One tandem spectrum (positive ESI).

dict(spectrumId=1, parentMz=338.1234, charge="1+", peaks={70.0653: (6, "C4H8N+"), 84.0808: (5, "C5H10N+"), 86.0963: (4, "C5H12N+"), 88.0756: (5, "C4H10NO+"), 116.0704: (6, "C5H10NO2+"), 120.0803: (5, "C8H10N+"), 130.0652: (100, "C9H8N+"), 147.0443: (5, "C9H7O2+"), 166.0867: 3, 176.0702: (13, "C10H10NO2+"), 239.1371: 4, 338.1209: (4, "C16H20NO7+ (precursor)")})
Result: The ion is C16H20NO7+. (p = 0.98). Elutes at 1.8 min.

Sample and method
Source given for the study: C57BL/6N
Mass spectrometer: Q Exactive
Preparation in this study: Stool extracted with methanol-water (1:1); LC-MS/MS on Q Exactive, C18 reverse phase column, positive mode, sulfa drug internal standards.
Material: control food
Time: surgery
Extract: methanol-water (1:1)
Method: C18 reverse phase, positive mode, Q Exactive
Latitude and longitude as deposited: 42.06 N, 87.67 W
Title: ONR Primary - Stool
